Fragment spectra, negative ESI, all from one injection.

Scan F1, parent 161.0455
**intense [> 50 %]** 99.0450 [C5H7O2- (loss of CH2O3)] 57.0341 [C3H5O- (loss of C3H4O4)]
**moderate [10–50 %]** 161.0457 [C6H9O5- (precursor)] 101.0243 [C4H5O3- (loss of C2H4O2)] 59.0133 [C2H3O2- (loss of C4H6O3)]
**faint [≤ 10 %]** 143.0357 [C6H7O4- (loss of H2O)] 71.0499 [C4H7O- (loss of C2H2O4)]
ID: Composition C6H9O5-; not identified further. Estimated probability 1.00.

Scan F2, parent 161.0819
**intense [> 50 %]** 161.0820 [C7H13O4- (precursor)] 71.0498 [C4H7O- (loss of C3H6O3)]
**moderate [10–50 %]** 87.0085 [C3H3O3- (loss of C4H10O)] 85.0657 [C5H9O- (loss of C2H4O3)] 65.0152 61.9880 59.0132 [C2H3O2- (loss of C5H10O2)]
ID: Composition C7H13O4-; not identified further. Estimated probability 0.98.

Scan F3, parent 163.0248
**intense [> 50 %]** 145.0143 [C5H5O5- (loss of H2O)] 101.0240 [C4H5O3- (loss of CH2O3)]
**moderate [10–50 %]** 163.0248 [C5H7O6- (precursor)] 117.0557 117.0197 [C4H5O4- (loss of CH2O2)] 99.0085 [C4H3O3- (loss of CH2O2 + H2O)] 83.0133 [C4H3O2- (loss of CH4O4)] 75.0083 [C2H3O3- (loss of C3H4O3)] 59.0133 [C2H3O2- (loss of C3H4O4)] 57.0340 [C3H5O- (loss of C2H2O5)]
**faint [≤ 10 %]** 87.0083 [C3H3O3- (loss of C2H4O3)] 85.0293 [C4H5O2- (loss of CH2O4)] 73.0293 [C3H5O2- (loss of C2H2O4)] 72.9924 [C2HO3- (loss of C3H6O3)]
ID: Composition C5H7O6-; not identified further. Estimated probability 1.00.

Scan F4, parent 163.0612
**intense [> 50 %]** 163.0610 [C6H11O5- (precursor)] 117.0555 [C5H9O3- (loss of CH2O2)]
**moderate [10–50 %]** 145.0503 [C6H9O4- (loss of H2O)] 101.0244 [C4H5O3- (loss of C2H6O2)] 73.0290 [C3H5O2- (loss of C3H6O3)] 69.0340 [C4H5O- (loss of C2H6O4)] 59.0134 [C2H3O2- (loss of C4H8O3)]
**faint [≤ 10 %]** 145.0142 119.0348 [C4H7O4- (loss of C2H4O)] 115.0401 [C5H7O3- (loss of CH4O2)] 99.0449 [C5H7O2- (loss of CH2O2 + H2O)] 87.0448 [C4H7O2- (loss of C2H4O3)] 85.0292 [C4H5O2- (loss of C2H6O3)] 83.0134 [C4H3O2- (loss of C2H8O3)] 81.0343 [C5H5O- (loss of CH6O4)] 75.0084 [C2H3O3- (loss of C4H8O2)] 71.0135 [C3H3O2- (loss of C3H8O3)] 69.9968 57.0340 [C3H5O- (loss of C3H6O4)]
ID: Composition C6H11O5-; not identified further. Estimated probability 1.00.

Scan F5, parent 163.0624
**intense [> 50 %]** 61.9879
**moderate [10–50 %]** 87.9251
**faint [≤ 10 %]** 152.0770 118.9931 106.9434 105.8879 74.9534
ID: No annotation.

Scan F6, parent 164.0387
**intense [> 50 %]** 100.0401 [C4H6NO2- (loss of CH4OS)] 96.9695 75.0085 [C2H3O3- (loss of C3H7NS)]
**moderate [10–50 %]** 164.0385 [C5H10NO3S- (precursor)] 136.9322 129.0189 127.8700 102.0276 101.0240 [C4H5O3- (loss of CH5NS)] 79.9571 78.9586 78.9186 77.9776 76.9699 [CHO2S- (loss of C4H9NO)] 63.9620 62.9906 [CH3OS- (loss of C4H7NO2)] 61.9880
**faint [≤ 10 %]** 149.0146 147.0295 125.8733 105.0190 72.0087 [C2H2NO2- (loss of C3H8OS)] 70.1021 70.0960 64.9695 [HO2S- (loss of C5H9NO)] 60.9746 [CHOS- (loss of C4H9NO2)] 59.0132 [C2H3O2- (loss of C3H7NOS)]
ID: Composition C5H10NO3S-; not identified further. Estimated probability 1.00.

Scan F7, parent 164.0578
**intense [> 50 %]** 164.0577 [C6H6N5O- (precursor)]
**moderate [10–50 %]** 149.0340 [C5H3N5O-•] 147.0309 121.9997 121.0520 [C5H5N4- (loss of HNCO)] 106.0282 [C4H2N4-•]
**faint [≤ 10 %]** 120.9665 96.9695 78.9587 61.0535
ID: Likely formula C6H7N5O ([M-H]-, ion C6H6N5O-). Estimated probability 0.97.
Possible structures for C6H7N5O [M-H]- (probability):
  0.50 7-MeG, Cn1cnc2nc(N)nc(O)c21
  0.06 9-Methylguanine, Cn1cnc2c(O)nc(N)nc21
  0.04 3-Methyl-guanine, Cn1c(N)nc(=O)c2[nH]cnc21
  0.40 not listed

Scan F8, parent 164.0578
**intense [> 50 %]** 106.0285 [C4H2N4-•]
**moderate [10–50 %]** 164.0582 [C6H6N5O- (precursor)] 149.0341 [C5H3N5O-•] 133.0155 121.0518 [C5H5N4- (loss of HNCO)] 96.9697 78.9589
**faint [≤ 10 %]** 146.9738 96.9593 66.0092
ID: Likely formula C6H7N5O ([M-H]-, ion C6H6N5O-). Estimated probability 0.99.
Possible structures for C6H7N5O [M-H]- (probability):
  0.35 1-Methylguanine, Cn1c(N)nc2nc[nH]c2c1=O
  0.07 3-Methyl-guanine, Cn1c(N)nc(=O)c2[nH]cnc21
  0.03 Cn1c(=O)[nH]c2[nH]cnc2c1=N
  0.55 not listed

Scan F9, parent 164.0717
**intense [> 50 %]** 164.0712 [C9H10NO2- (precursor)] 147.0451 [C9H7O2- (loss of NH3)]
**moderate [10–50 %]** 72.0087 [C2H2NO2- (loss of C7H8)]
**faint [≤ 10 %]** 150.0178 122.0362 91.0550 [C7H7- (loss of C2H3NO2)]
ID: [M-H]- of C9H11NO2: Phenylalanine, NC(Cc1ccccc1)C(=O)O. Estimated probability 0.97.
Possible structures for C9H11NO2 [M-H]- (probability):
  0.97 Phenylalanine, NC(Cc1ccccc1)C(=O)O
  0.03 not listed

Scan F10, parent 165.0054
**intense [> 50 %]** 121.9996 [C4N3O2- (loss of HNCO)]
**moderate [10–50 %]** 165.0058 [C5HN4O3- (precursor)] 123.0075 [C4HN3O2-•] 96.9695
**faint [≤ 10 %]** 78.9588
ID: Likely formula C5H2N4O3 ([M-H]-, ion C5HN4O3-). Estimated probability 0.90.
Possible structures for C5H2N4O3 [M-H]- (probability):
  0.48 2,6-dihydroxy-7,9-dihydro-8H-purin-8-one, O=C1N=c2nc(O)nc(O)c2=N1
  0.03 7aH-pyrazolo[4,3-d]pyrimidine-3,5,7-trione, O=C1N=C2C(=O)N=NC2C(=O)N1
  0.49 not listed

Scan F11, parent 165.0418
**intense [> 50 %]** 165.0416 [C6H5N4O2- (precursor)]
**moderate [10–50 %]** 150.0187 122.0359 [C5H4N3O- (loss of HNCO)]
**faint [≤ 10 %]** 140.0466 94.0409 [C4H4N3- (loss of C2HNO2)] 79.0174 [C3HN3-•] 65.9982 [C3NO- (loss of C3H5N3O)]
ID: Likely formula C6H6N4O2 ([M-H]-, ion C6H5N4O2-). Estimated probability 0.96.
Possible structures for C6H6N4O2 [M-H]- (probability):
  0.39 3-Methylxanthine, Cn1c(=O)[nH]c(=O)c2[nH]cnc21
  0.06 7-methylxanthine, Cn1cnc2nc(O)nc(O)c21
  0.06 4-methyl-1H-pyrazolo[4,5-d]pyrimidine-5,7-dione, Cn1c(=O)[nH]c(=O)c2[nH]ncc21
  0.05 3-methyl-7,9-dihydropurine-6,8-dione, Cn1cnc(=O)c2[nH]c(=O)[nH]c21
  0.44 not listed

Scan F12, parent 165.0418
**intense [> 50 %]** 165.0416 [C6H5N4O2- (precursor)]
**moderate [10–50 %]** 108.0204 [C4H2N3O- (loss of C2H3NO)]
**faint [≤ 10 %]** 126.0309 [C4H4N3O2- (loss of C2HN)] 123.0559 66.0345 [C4H4N- (loss of C2HN3O2)]
ID: Likely formula C6H6N4O2 ([M-H]-, ion C6H5N4O2-). Estimated probability 0.97.
Possible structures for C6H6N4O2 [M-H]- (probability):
  0.22 1-Methylxanthine, Cn1c(=O)[nH]c2nc[nH]c2c1=O
  0.78 not listed
